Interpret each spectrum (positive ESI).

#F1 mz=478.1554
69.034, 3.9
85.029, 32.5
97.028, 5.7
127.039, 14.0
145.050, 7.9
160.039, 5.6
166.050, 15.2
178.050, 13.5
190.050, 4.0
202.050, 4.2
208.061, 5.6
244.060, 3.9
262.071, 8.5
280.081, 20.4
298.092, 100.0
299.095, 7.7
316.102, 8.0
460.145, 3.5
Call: Composition C19H28NO13+; not identified further. tR 22 s.
Assigned peaks: 85.029: C4H5O2+; 97.028: C5H5O2+; 127.039: C6H7O3+; 145.050: C6H9O4+; 160.039: C9H6NO2+; 166.050: C8H8NO3+; 178.050: C9H8NO3+; 202.050: C11H8NO3+; 208.061: C10H10NO4+; 262.071: C13H12NO5+; 280.081: C13H14NO6+ (loss of C6H14O7); 298.092: C13H16NO7+ (loss of C6H12O6); 316.102: C13H18NO8+ (loss of C6H10O5)

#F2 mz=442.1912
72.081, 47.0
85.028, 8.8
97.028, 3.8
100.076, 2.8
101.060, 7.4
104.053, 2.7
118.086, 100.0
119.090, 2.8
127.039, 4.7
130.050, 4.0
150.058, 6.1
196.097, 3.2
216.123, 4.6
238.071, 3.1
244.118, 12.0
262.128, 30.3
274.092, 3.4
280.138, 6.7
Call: Composition C17H32NO12+; not identified further. tR 20 s.
Assigned peaks: 72.081: C4H10N+; 85.028: C4H5O2+; 101.060: C5H9O2+; 118.086: C5H12NO2+; 127.039: C6H7O3+; 216.123: C10H18NO4+; 244.118: C11H18NO5+ (loss of C6H14O7); 262.128: C11H20NO6+ (loss of C6H12O6); 280.138: C11H22NO7+ (loss of C6H10O5)

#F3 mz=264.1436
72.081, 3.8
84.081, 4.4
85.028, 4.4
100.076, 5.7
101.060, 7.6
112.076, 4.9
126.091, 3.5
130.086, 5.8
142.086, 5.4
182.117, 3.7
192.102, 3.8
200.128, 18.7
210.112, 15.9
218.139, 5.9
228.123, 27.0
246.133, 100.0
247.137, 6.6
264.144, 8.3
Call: Level 3: related to the [M+H]+ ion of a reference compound, CC(CO)NC(C=O)C(O)C(O)C(O)CO, with +C2H2 (+26.0157 Da). 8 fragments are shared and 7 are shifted. Formula C11H21NO6, [M+H]+. The formula is firmer than the structure. tR 21 s.
Assigned peaks: 84.081: C5H10N+ (loss of C6H12O6); 85.028: C4H5O2+ (loss of C7H17NO4); 100.076: C5H10NO+ (loss of C6H12O5); 112.076: C6H10NO+ (loss of C5H12O5); 126.091: C7H12NO+ (loss of C4H10O5); 130.086: C6H12NO2+ (loss of C5H10O4); 142.086: C7H12NO2+ (loss of C4H10O4); 182.117: C10H16NO2+ (loss of CH6O4); 192.102: C11H14NO2+ (loss of H8O4); 200.128: C10H18NO3+ (loss of CH2O2 + H2O); 210.112: C11H16NO3+ (loss of 3 H2O); 228.123: C11H18NO4+ (loss of 2 H2O); 246.133: C11H20NO5+ (loss of H2O); 264.144: C11H22NO6+ (precursor)

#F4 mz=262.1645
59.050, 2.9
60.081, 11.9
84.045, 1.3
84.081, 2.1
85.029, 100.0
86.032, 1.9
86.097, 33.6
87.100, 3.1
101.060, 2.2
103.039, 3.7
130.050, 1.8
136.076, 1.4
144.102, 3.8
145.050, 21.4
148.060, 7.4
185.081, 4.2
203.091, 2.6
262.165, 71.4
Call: CAR 5:0;O, C12H23NO5, [M+H]+; acylcarnitine by its class-specific fragments. Only the carbons, unsaturation and extra oxygens of the chain are known. tR 24 s.
Assigned peaks: 60.081: C3H10N+; 85.029: C4H5O2+ (loss of C8H19NO3); 86.097: C5H12N+ (loss of C7H12O5); 145.050: C6H9O4+ (loss of C6H15NO); 148.060: C5H10NO4+ (loss of C7H14O); 185.081: C9H13O4+ (loss of C3H11NO); 262.165: C12H24NO5+ (precursor)

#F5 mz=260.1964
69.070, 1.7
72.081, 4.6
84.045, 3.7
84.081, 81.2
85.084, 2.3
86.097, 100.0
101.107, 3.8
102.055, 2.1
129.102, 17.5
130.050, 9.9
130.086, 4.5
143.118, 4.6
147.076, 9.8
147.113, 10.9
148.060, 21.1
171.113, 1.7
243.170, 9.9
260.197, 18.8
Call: Likely formula C12H25N3O3 ([M+H]+, ion C12H26N3O3+). Likely class: Carboxylic acids and derivatives. tR 23 s.
Assigned peaks: 72.081: C4H10N+ (loss of C8H16N2O3); 84.081: C5H10N+ (loss of C7H16N2O3); 86.097: C5H12N+ (loss of C7H14N2O3); 129.102: C6H13N2O+ (loss of C6H13NO2); 130.050: C5H8NO3+ (loss of C7H18N2); 130.086: C6H12NO2+ (loss of C6H14N2O); 143.118: C7H15N2O+ (loss of C5H11NO2); 147.076: C5H11N2O3+ (loss of C7H15N); 147.113: C6H15N2O2+ (loss of C6H11NO); 243.170: C12H23N2O3+ (loss of NH3); 260.197: C12H26N3O3+ (precursor)
Ranked candidates for C12H25N3O3 [M+H]+: isoleucyl-lysine, CCC(C)C(N)C(=O)NC(CCCCN)C(=O)O, p=0.17; leucyllysine, CC(C)CC(N)C(=O)NC(CCCCN)C(=O)O, p=0.10; H-Lys-Leu-OH, CC(C)CC(NC(=O)C(N)CCCCN)C(=O)O, p=0.04; Lysyl-Isoleucine, CCC(C)C(NC(=O)C(N)CCCCN)C(=O)O, p=0.04; none of these, p=0.65

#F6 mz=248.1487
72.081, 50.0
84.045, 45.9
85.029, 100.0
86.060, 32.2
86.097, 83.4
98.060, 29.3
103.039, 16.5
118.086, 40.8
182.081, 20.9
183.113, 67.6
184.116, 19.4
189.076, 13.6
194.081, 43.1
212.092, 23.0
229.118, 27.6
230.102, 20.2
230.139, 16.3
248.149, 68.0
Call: Lipid: CAR 4:0;O (C11H21NO5, [M+H]+). The places of the oxygens and of any double bond are not determined. tR 22 s.
Assigned peaks: 72.081: C4H10N+ (loss of C7H12O5); 84.045: C4H6NO+ (loss of C7H16O4); 85.029: C4H5O2+ (loss of C7H17NO3); 86.060: C4H8NO+ (loss of C7H14O4); 86.097: C5H12N+ (loss of C6H10O5); 98.060: C5H8NO+ (loss of C6H14O4); 103.039: C4H7O3+ (loss of C7H15NO2); 118.086: C5H12NO2+ (loss of C6H10O3); 182.081: C9H12NO3+ (loss of C2H10O2); 189.076: C8H13O5+ (loss of C3H9N); 230.139: C11H20NO4+ (loss of H2O); 248.149: C11H22NO5+ (precursor)

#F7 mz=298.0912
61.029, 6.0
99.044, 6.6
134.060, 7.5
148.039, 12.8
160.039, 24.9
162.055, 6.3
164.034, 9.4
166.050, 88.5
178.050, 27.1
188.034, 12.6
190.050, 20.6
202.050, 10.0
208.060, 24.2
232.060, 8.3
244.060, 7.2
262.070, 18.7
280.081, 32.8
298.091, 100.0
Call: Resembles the [M+H]+ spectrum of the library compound (CC(O)(CC(Nc1cc(C(=O)O)ccc1O)C(=O)O)C(=O)O, m/z 314.0870); the precursor differs by -O. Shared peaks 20, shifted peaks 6. Likely C13H15NO7, observed as [M+H]+. The formula is firmer than the structure. Co-elutes with F1, which gives this ion as a fragment: possibly formed in the source. tR 21 s.
Assigned peaks: 134.060: C8H8NO+ (loss of C5H8O6); 148.039: C8H6NO2+ (loss of C5H10O5); 160.039: C9H6NO2+ (loss of C4H10O5); 162.055: C9H8NO2+ (loss of C4H8O5); 164.034: C8H6NO3+ (loss of C5H10O4); 166.050: C8H8NO3+ (loss of C5H8O4); 178.050: C9H8NO3+ (loss of C4H8O4); 190.050: C10H8NO3+ (loss of C3H8O4); 208.060: C10H10NO4+ (loss of C3H6O3); 232.060: C12H10NO4+ (loss of CH6O3); 244.060: C13H10NO4+ (loss of 3 H2O); 262.070: C13H12NO5+ (loss of 2 H2O); 280.081: C13H14NO6+ (loss of H2O); 298.091: C13H16NO7+ (precursor)

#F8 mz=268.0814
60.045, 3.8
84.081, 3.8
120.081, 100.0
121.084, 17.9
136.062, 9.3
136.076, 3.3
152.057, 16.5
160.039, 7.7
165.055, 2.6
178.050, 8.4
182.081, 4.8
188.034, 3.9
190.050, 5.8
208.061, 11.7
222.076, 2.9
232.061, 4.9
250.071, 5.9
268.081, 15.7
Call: Composition C12H14NO6+; not identified further. This ion alone may not settle the call. tR 26 s.
Assigned peaks: 120.081: C8H10N+ (loss of C4H4O6); 160.039: C9H6NO2+ (loss of C3H8O4); 178.050: C9H8NO3+ (loss of C3H6O3); 182.081: C9H12NO3+ (loss of C3H2O3); 190.050: C10H8NO3+ (loss of C2H6O3); 208.061: C10H10NO4+ (loss of C2H4O2); 232.061: C12H10NO4+ (loss of 2 H2O); 250.071: C12H12NO5+ (loss of H2O); 268.081: C12H14NO6+ (precursor)

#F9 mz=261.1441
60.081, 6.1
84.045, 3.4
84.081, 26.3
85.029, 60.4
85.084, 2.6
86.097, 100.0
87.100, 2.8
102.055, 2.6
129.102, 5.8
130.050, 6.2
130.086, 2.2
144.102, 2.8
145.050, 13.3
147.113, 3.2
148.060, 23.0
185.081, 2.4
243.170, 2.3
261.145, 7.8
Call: Formula C11H20N2O5, ion [M+H]+. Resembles Leu-Glu (CC(C)CC(N)C(=O)NC(CCC(=O)O)C(=O)O) but not peak for peak; possibly an isomer. tR 23 s.
Assigned peaks: 84.045: C4H6NO+ (loss of C7H15NO4); 84.081: C5H10N+ (loss of C6H11NO5); 85.029: C4H5O2+ (loss of C7H16N2O3); 86.097: C5H12N+ (loss of C6H9NO5); 102.055: C4H8NO2+ (loss of C7H13NO3); 129.102: C6H13N2O+ (loss of C5H8O4); 130.050: C5H8NO3+ (loss of C6H13NO2); 130.086: C6H12NO2+ (loss of C5H9NO3); 147.113: C6H15N2O2+ (loss of C5H6O3); 148.060: C5H10NO4+ (loss of C6H11NO); 261.145: C11H21N2O5+ (precursor)

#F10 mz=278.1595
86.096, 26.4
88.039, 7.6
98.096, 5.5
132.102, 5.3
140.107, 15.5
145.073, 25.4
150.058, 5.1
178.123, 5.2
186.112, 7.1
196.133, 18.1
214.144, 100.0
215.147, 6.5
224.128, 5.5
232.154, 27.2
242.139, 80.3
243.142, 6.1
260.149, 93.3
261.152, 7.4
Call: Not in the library, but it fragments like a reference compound (CC(C)CC(NC(C=O)C(O)C(O)C(O)CO)C(=O)O) offset by -15.9949 = -O. 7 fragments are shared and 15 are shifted. Likely C12H23NO6, observed as [M+H]+. The formula is firmer than the structure. tR 27 s.
Assigned peaks: 86.096: C5H12N+ (loss of C7H12O6); 132.102: C6H14NO2+ (loss of C6H10O4); 140.107: C8H14NO+ (loss of C4H10O5); 178.123: C11H16NO+ (loss of CH8O5); 186.112: C9H16NO3+ (loss of C3H8O3); 196.133: C11H18NO2+ (loss of CH6O4); 214.144: C11H20NO3+ (loss of CH2O2 + H2O); 224.128: C12H18NO3+ (loss of 3 H2O); 232.154: C11H22NO4+ (loss of CH2O2); 242.139: C12H20NO4+ (loss of 2 H2O); 260.149: C12H22NO5+ (loss of H2O)

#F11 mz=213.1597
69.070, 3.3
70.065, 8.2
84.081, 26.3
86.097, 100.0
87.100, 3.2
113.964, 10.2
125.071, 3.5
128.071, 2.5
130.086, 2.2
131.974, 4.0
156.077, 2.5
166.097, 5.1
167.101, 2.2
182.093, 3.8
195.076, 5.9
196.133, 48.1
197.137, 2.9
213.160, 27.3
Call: Composition C11H21N2O2+; not identified further. tR 24 s.
Assigned peaks: 70.065: C4H8N+ (loss of C7H13NO2); 84.081: C5H10N+ (loss of C6H11NO2); 86.097: C5H12N+ (loss of C6H9NO2); 196.133: C11H18NO2+ (loss of NH3); 213.160: C11H21N2O2+ (precursor)

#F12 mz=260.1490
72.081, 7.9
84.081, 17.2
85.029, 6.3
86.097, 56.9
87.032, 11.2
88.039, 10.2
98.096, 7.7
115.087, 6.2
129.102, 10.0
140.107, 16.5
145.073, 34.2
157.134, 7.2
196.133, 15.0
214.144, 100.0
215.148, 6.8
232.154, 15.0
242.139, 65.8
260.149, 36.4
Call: Composition C12H22NO5+; not identified further. Possibly an in-source product of F10. tR 27 s.
Assigned peaks: 72.081: C4H10N+ (loss of C8H12O5); 84.081: C5H10N+ (loss of C7H12O5); 85.029: C4H5O2+ (loss of C8H17NO3); 86.097: C5H12N+ (loss of C7H10O5); 88.039: C3H6NO2+ (loss of C9H16O3); 98.096: C6H12N+ (loss of C6H10O5); 140.107: C8H14NO+ (loss of C4H8O4); 196.133: C11H18NO2+ (loss of CH2O2 + H2O); 214.144: C11H20NO3+ (loss of CH2O2); 232.154: C11H22NO4+ (loss of CO); 242.139: C12H20NO4+ (loss of H2O); 260.149: C12H22NO5+ (precursor)

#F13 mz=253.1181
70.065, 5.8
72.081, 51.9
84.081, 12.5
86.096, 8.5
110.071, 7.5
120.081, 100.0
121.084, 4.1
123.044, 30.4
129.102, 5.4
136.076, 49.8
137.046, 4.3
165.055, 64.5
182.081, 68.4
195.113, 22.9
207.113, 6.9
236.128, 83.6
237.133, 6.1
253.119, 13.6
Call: Likely formula C12H16N2O4 ([M+H]+, ion C12H17N2O4+). tR 27 s.
Assigned peaks: 70.065: C4H8N+ (loss of C8H9NO4); 72.081: C4H10N+ (loss of C8H7NO4); 84.081: C5H10N+ (loss of C7H7NO4); 86.096: C5H12N+ (loss of C7H5NO4); 120.081: C8H10N+ (loss of C4H7NO4); 123.044: C7H7O2+ (loss of C5H10N2O2); 129.102: C6H13N2O+ (loss of C6H4O3); 136.076: C8H10NO+ (loss of C4H7NO3); 165.055: C9H9O3+ (loss of C3H8N2O); 182.081: C9H12NO3+ (loss of C3H5NO); 195.113: C10H15N2O2+ (loss of C2H2O2); 207.113: C11H15N2O2+ (loss of CH2O2); 253.119: C12H17N2O4+ (precursor)
Ranked candidates for C12H16N2O4 [M+H]+: CC(N)C(=O)NC(Cc1ccc(O)cc1)C(=O)O, p=0.48; CNCC(=O)NC(Cc1ccc(O)cc1)C(=O)O, p=0.08; H-Beta-Ala-Tyr-OH, NCCC(=O)NC(Cc1ccc(O)cc1)C(=O)O, p=0.05; none of these, p=0.39

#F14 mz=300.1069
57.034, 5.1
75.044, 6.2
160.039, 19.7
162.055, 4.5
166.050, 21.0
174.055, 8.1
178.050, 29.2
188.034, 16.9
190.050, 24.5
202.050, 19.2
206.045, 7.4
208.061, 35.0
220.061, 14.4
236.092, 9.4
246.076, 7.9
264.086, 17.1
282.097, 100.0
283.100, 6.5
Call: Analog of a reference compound (O=C(O)c1ccc(O)c(NCC(O)C(O)CO)c1); mass difference +42.0106, +C2H2O. 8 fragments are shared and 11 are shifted. That gives C13H17NO7 ([M+H]+). Treat the relationship as a lead only. tR 27 s.
Assigned peaks: 160.039: C9H6NO2+ (loss of C4H12O5); 162.055: C9H8NO2+ (loss of C4H10O5); 166.050: C8H8NO3+ (loss of C5H10O4); 174.055: C10H8NO2+ (loss of C3H10O5); 178.050: C9H8NO3+ (loss of C4H10O4); 190.050: C10H8NO3+ (loss of C3H10O4); 202.050: C11H8NO3+ (loss of C2H10O4); 208.061: C10H10NO4+ (loss of C3H8O3); 220.061: C11H10NO4+ (loss of C2H8O3); 236.092: C12H14NO4+ (loss of CH2O2 + H2O); 246.076: C13H12NO4+ (loss of 3 H2O); 264.086: C13H14NO5+ (loss of 2 H2O); 282.097: C13H16NO6+ (loss of H2O)

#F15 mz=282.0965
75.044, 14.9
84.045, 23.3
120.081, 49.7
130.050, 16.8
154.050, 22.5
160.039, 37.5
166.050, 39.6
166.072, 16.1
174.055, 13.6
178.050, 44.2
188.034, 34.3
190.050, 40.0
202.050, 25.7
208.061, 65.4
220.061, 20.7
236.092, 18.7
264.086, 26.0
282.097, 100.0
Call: Composition C13H16NO6+; not identified further. Co-elutes with F14, which gives this ion as a fragment: possibly formed in the source. tR 27 s.
Assigned peaks: 75.044: C3H7O2+; 84.045: C4H6NO+ (loss of C9H10O5); 120.081: C8H10N+ (loss of C5H6O6); 130.050: C5H8NO3+ (loss of C8H8O3); 154.050: C7H8NO3+ (loss of C6H8O3); 160.039: C9H6NO2+ (loss of C4H10O4); 166.050: C8H8NO3+ (loss of C5H8O3); 166.072: C5H12NO5+ (loss of C8H4O); 174.055: C10H8NO2+ (loss of C3H8O4); 178.050: C9H8NO3+ (loss of C4H8O3); 188.034: C10H6NO3+ (loss of C3H10O3); 190.050: C10H8NO3+ (loss of C3H8O3); 202.050: C11H8NO3+ (loss of C2H8O3); 208.061: C10H10NO4+ (loss of C3H6O2); 220.061: C11H10NO4+ (loss of C2H6O2); 236.092: C12H14NO4+ (loss of CH2O2); 264.086: C13H14NO5+ (loss of H2O); 282.097: C13H16NO6+ (precursor)

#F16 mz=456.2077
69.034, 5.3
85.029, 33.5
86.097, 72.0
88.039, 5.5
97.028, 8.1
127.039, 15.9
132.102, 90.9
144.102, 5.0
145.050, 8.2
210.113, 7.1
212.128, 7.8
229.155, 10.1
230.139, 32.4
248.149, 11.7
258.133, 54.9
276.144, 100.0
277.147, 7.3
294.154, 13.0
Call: Composition C18H34NO12+; not identified further. tR 22 s.
Assigned peaks: 69.034: C4H5O+; 85.029: C4H5O2+; 86.097: C5H12N+; 88.039: C3H6NO2+; 97.028: C5H5O2+; 127.039: C6H7O3+; 132.102: C6H14NO2+; 144.102: C7H14NO2+; 145.050: C6H9O4+; 210.113: C11H16NO3+; 212.128: C11H18NO3+; 230.139: C11H20NO4+; 248.149: C11H22NO5+; 258.133: C12H20NO5+ (loss of C6H14O7); 276.144: C12H22NO6+ (loss of C6H12O6); 294.154: C12H24NO7+ (loss of C6H10O5)

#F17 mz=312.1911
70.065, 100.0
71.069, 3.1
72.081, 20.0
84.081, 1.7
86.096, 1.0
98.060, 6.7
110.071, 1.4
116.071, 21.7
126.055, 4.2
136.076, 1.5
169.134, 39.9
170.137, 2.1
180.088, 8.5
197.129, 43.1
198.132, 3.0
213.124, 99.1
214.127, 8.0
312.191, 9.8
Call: [M+H]+ of Val-pro-pro (C15H25N3O4); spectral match. CC(C)C(N)C(=O)N1CCCC1C(=O)N1CCCC1C(=O)O. tR 25 s.
Assigned peaks: 70.065: C4H8N+ pyrrolinium (proline/pyrrolidine immonium); 72.081: C4H10N+ valine immonium; 116.071: C5H10NO2+ (piece *N1CCCC1C(=O)O); 169.134: C9H17N2O+ (piece *C1CCCN1C(=O)C(N)C(C)C); 197.129: C10H17N2O2+ (piece *C(=O)C1CCCN1C(=O)C(N)C(C)C); 213.124: C10H17N2O3+ (piece *N1CCCC1C(=O)N1CCCC1C(=O)O); 312.191: C15H26N3O4+ (precursor)

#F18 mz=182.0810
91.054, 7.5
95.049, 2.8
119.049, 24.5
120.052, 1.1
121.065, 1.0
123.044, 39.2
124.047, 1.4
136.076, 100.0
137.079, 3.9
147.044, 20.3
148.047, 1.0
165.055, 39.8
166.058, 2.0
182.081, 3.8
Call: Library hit: Tyrosine; C9H11NO3; [M+H]+; NC(Cc1ccc(O)cc1)C(=O)O. tR 20 s.
Assigned peaks: 91.054: C7H7+ (loss of C2H5NO3); 95.049: C6H7O+ (loss of C3H5NO2); 119.049: C8H7O+ (loss of CH5NO2); 121.065: C8H9O+ (loss of CH3NO2); 123.044: C7H7O2+ (loss of C2H5NO); 136.076: C8H10NO+ (loss of CH2O2); 147.044: C9H7O2+ (loss of H2O + NH3); 165.055: C9H9O3+ (loss of NH3); 182.081: C9H12NO3+ (precursor)

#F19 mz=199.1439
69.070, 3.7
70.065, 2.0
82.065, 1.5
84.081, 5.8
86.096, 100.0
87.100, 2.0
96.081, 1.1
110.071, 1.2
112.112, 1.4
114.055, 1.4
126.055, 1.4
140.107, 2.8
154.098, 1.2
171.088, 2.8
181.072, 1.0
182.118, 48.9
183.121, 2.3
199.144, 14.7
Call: Level 3: related to the [M+H]+ ion of C3 1 N-Acyl Cadaverine, C=CC(=O)NCCCCCN, with +C2H2O (+42.0106 Da). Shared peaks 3, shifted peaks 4. Ion C10H19N2O2+, neutral C10H18N2O2. Treat the relationship as a lead only. tR 20 s.
Assigned peaks: 69.070: C5H9+ (loss of C5H10N2O2); 84.081: C5H10N+ (loss of C5H9NO2); 86.096: C5H12N+ (loss of C5H7NO2); 114.055: C5H8NO2+ (loss of C5H11N); 126.055: C6H8NO2+ (loss of C4H11N); 140.107: C8H14NO+ (loss of C2H5NO); 182.118: C10H16NO2+ (loss of NH3); 199.144: C10H19N2O2+ (precursor)

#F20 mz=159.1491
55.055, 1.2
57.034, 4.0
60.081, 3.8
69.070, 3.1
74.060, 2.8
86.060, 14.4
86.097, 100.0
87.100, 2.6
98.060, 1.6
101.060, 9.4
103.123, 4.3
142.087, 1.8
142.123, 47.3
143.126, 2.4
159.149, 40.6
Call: Level 2: C3:0 Cadaverine | C8H18N2O | [M+H]+ | CCC(=O)NCCCCCN. tR 21 s.
Assigned peaks: 57.034: C3H5O+ (loss of C5H14N2); 60.081: C3H10N+ (loss of C5H9NO); 69.070: C5H9+ (loss of C3H10N2O); 74.060: C3H8NO+ (loss of C5H11N); 86.060: C4H8NO+ (piece *CNC(=O)CC); 86.097: C5H12N+ (piece *CCCCCN); 103.123: C5H15N2+ (piece *NCCCCCN); 142.123: C8H16NO+ (loss of NH3); 159.149: C8H19N2O+ (precursor)

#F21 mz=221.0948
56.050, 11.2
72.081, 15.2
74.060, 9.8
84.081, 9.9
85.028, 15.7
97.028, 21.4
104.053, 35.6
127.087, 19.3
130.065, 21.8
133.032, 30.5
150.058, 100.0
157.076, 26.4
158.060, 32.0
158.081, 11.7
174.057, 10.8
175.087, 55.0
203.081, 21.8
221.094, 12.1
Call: Likely formula C8H16N2O3S ([M+H]+, ion C8H17N2O3S+). Likely class: Carboxylic acids and derivatives. tR 25 s.
Assigned peaks: 56.050: C3H6N+ (loss of C5H11NO3S); 72.081: C4H10N+ (loss of C4H7NO3S); 74.060: C3H8NO+ (loss of C5H9NO2S); 84.081: C5H10N+ (loss of C3H7NO3S); 85.028: C4H5O2+ (loss of C4H12N2OS); 97.028: C5H5O2+ (loss of C3H12N2OS); 104.053: C4H10NS+ (loss of C4H7NO3); 127.087: C6H11N2O+ (loss of C2H6O2S); 133.032: C5H9O2S+ (loss of C3H8N2O); 150.058: C5H12NO2S+ (loss of C3H5NO); 221.094: C8H17N2O3S+ (precursor)
Ranked candidates for C8H16N2O3S [M+H]+: Alanyl-methionine, CSCCC(NC(=O)C(C)N)C(=O)O, p=0.30; none of these, p=0.70

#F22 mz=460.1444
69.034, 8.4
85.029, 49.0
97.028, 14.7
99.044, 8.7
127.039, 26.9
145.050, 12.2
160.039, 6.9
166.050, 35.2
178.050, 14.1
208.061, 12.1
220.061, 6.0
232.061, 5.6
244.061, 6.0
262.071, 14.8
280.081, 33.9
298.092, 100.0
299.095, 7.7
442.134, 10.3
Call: Composition C19H26NO12+; not identified further. tR 25 s.
Assigned peaks: 69.034: C4H5O+; 85.029: C4H5O2+; 97.028: C5H5O2+; 99.044: C5H7O2+; 127.039: C6H7O3+; 145.050: C6H9O4+; 160.039: C9H6NO2+; 166.050: C8H8NO3+; 178.050: C9H8NO3+; 208.061: C10H10NO4+; 220.061: C11H10NO4+; 232.061: C12H10NO4+; 244.061: C13H10NO4+; 262.071: C13H12NO5+ (loss of C6H14O7); 280.081: C13H14NO6+ (loss of C6H12O6); 298.092: C13H16NO7+ (loss of C6H10O5); 442.134: C19H24NO11+ (loss of H2O)

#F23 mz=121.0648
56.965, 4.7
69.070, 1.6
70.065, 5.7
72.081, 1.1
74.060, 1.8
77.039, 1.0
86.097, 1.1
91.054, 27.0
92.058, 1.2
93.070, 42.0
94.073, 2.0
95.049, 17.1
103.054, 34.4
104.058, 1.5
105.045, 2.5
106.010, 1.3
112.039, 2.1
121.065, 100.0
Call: Level 4: C8H9O+. tR 23 s.
Assigned peaks: 91.054: C7H7+ (loss of CH2O); 93.070: C7H9+ (loss of CO); 95.049: C6H7O+ (loss of C2H2); 103.054: C8H7+ (loss of H2O); 121.065: C8H9O+ (precursor)

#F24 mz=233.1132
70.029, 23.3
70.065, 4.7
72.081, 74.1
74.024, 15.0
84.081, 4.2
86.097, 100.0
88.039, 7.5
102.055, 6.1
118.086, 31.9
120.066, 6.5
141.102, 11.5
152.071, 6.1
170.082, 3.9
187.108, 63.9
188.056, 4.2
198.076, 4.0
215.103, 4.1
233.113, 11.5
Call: Likely formula C9H16N2O5 ([M+H]+, ion C9H17N2O5+). tR 24 s.
Assigned peaks: 70.029: C3H4NO+ (loss of C6H13NO4); 70.065: C4H8N+ (loss of C5H9NO5); 72.081: C4H10N+ (loss of C5H7NO5); 74.024: C2H4NO2+ (loss of C7H13NO3); 84.081: C5H10N+ (loss of C4H7NO5); 86.097: C5H12N+ (loss of C4H5NO5); 88.039: C3H6NO2+ (loss of C6H11NO3); 102.055: C4H8NO2+ (loss of C5H9NO3); 118.086: C5H12NO2+ (loss of C4H5NO3); 120.066: C4H10NO3+ (loss of C5H7NO2); 141.102: C7H13N2O+ (loss of C2H4O4); 152.071: C8H10NO2+ (loss of CH7NO3); 187.108: C8H15N2O3+ (loss of CH2O2); 188.056: C7H10NO5+ (loss of C2H7N); 198.076: C9H12NO4+ (loss of H2O + NH3); 215.103: C9H15N2O4+ (loss of H2O); 233.113: C9H17N2O5+ (precursor)
Ranked candidates for C9H16N2O5 [M+H]+: Aspartyl-Valine, CC(C)C(NC(=O)C(N)CC(=O)O)C(=O)O, p=0.18; none of these, p=0.82

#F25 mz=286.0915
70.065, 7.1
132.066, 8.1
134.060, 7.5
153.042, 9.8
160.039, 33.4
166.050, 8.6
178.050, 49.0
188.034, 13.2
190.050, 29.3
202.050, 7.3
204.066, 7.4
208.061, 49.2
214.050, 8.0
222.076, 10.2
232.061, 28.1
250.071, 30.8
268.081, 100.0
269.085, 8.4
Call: Likely formula C12H15NO7 ([M+H]+, ion C12H16NO7+). tR 23 s.
Assigned peaks: 70.065: C4H8N+; 132.066: C5H10NO3+ (loss of C7H6O4); 134.060: C8H8NO+ (loss of C4H8O6); 160.039: C9H6NO2+ (loss of C3H10O5); 166.050: C8H8NO3+ (loss of C4H8O4); 178.050: C9H8NO3+ (loss of C3H8O4); 188.034: C10H6NO3+ (loss of C2H10O4); 190.050: C10H8NO3+ (loss of C2H8O4); 202.050: C11H8NO3+ (loss of CH8O4); 204.066: C11H10NO3+ (loss of CH6O4); 208.061: C10H10NO4+ (loss of C2H6O3); 214.050: C12H8NO3+ (loss of H8O4); 222.076: C11H12NO4+ (loss of CH2O2 + H2O); 232.061: C12H10NO4+ (loss of 3 H2O); 250.071: C12H12NO5+ (loss of 2 H2O); 268.081: C12H14NO6+ (loss of H2O)

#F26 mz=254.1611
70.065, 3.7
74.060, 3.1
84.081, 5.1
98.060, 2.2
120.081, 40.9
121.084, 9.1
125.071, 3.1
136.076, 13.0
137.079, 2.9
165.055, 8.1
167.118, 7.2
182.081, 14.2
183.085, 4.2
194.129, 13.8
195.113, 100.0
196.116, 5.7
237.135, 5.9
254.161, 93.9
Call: Composition C11H20N5O2+; not identified further. tR 25 s.
Assigned peaks: 84.081: C5H10N+ (loss of C6H10N4O2); 120.081: C8H10N+ (loss of C3H10N4O2); 136.076: C8H10NO+ (loss of C3H10N4O); 167.118: C9H15N2O+ (loss of C2H5N3O); 194.129: C10H16N3O+ (loss of CH4N2O); 195.113: C10H15N2O2+ (loss of CH5N3); 237.135: C11H17N4O2+ (loss of NH3); 254.161: C11H20N5O2+ (precursor)

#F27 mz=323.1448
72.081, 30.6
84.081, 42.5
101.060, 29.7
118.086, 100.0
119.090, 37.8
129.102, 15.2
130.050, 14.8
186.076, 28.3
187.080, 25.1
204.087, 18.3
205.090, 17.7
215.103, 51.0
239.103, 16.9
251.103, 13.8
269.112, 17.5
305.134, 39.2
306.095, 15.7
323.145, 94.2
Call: Ion formula probably C12H23N2O8+. tR 19 s.
Assigned peaks: 72.081: C4H10N+; 84.081: C5H10N+; 101.060: C5H9O2+; 118.086: C5H12NO2+; 129.102: C6H13N2O+ (loss of C6H10O7); 130.050: C5H8NO3+ (loss of C7H15NO5); 186.076: C8H12NO4+ (loss of C4H11NO4); 204.087: C8H14NO5+ (loss of C4H9NO3); 215.103: C9H15N2O4+ (loss of C3H8O4); 239.103: C11H15N2O4+ (loss of CH8O4); 251.103: C12H15N2O4+ (loss of H8O4); 269.112: C12H17N2O5+ (loss of 3 H2O); 305.134: C12H21N2O7+ (loss of H2O); 323.145: C12H23N2O8+ (precursor)

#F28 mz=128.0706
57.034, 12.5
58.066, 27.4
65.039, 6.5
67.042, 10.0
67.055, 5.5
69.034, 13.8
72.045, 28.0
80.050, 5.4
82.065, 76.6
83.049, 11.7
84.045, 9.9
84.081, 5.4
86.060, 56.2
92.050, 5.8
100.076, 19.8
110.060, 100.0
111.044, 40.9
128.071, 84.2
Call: Composition C6H10NO2+; not identified further. tR 23 s.
Assigned peaks: 57.034: C3H5O+ (loss of C3H5NO); 58.066: C3H8N+ (loss of C3H2O2); 65.039: C5H5+ (loss of CH5NO2); 67.055: C5H7+ (loss of CH3NO2); 69.034: C4H5O+ (loss of C2H5NO); 72.045: C3H6NO+ (loss of C3H4O); 80.050: C5H6N+ (loss of CH4O2); 82.065: C5H8N+ (loss of CH2O2); 83.049: C5H7O+ (loss of CH3NO); 84.045: C4H6NO+ (loss of C2H4O); 84.081: C5H10N+ (loss of CO2); 86.060: C4H8NO+ (loss of C2H2O); 92.050: C6H6N+ (loss of 2 H2O); 100.076: C5H10NO+ (loss of CO); 110.060: C6H8NO+ (loss of H2O); 111.044: C6H7O2+ (loss of NH3); 128.071: C6H10NO2+ (precursor)

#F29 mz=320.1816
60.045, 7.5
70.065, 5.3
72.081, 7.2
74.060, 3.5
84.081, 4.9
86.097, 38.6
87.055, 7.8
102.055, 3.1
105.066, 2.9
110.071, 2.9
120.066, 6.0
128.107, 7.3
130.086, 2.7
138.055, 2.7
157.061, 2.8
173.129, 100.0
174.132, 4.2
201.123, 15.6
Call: Likely formula C13H25N3O6 ([M+H]+, ion C13H26N3O6+). tR 28 s.
Assigned peaks: 60.045: C2H6NO+; 70.065: C4H8N+; 72.081: C4H10N+; 84.081: C5H10N+; 86.097: C5H12N+; 87.055: C3H7N2O+; 120.066: C4H10NO3+; 128.107: C7H14NO+ (loss of C6H12N2O5); 173.129: C8H17N2O2+ (loss of C5H9NO4); 201.123: C9H17N2O3+ (loss of C4H9NO3)
Ranked candidates for C13H25N3O6 [M+H]+: Ser-Leu-Thr, CC(C)CC(NC(=O)C(N)CO)C(=O)NC(C(=O)O)C(C)O, p=0.30; Ser-Ile-Thr, CCC(C)C(NC(=O)C(N)CO)C(=O)NC(C(=O)O)C(C)O, p=0.12; none of these, p=0.58

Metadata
Source: Homo sapiens
Acquired on: Q Exactive
Preparation in this study: Stool (about 30 mg) extracted; C18 reversed-phase LC-MS/MS, positive mode, Q Exactive; 5 µL injection.
Method: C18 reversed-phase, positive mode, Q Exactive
Material: feces
Clinical group: inflammatory bowel disease
Study: SEED - Hyperbaric
Tags: stool
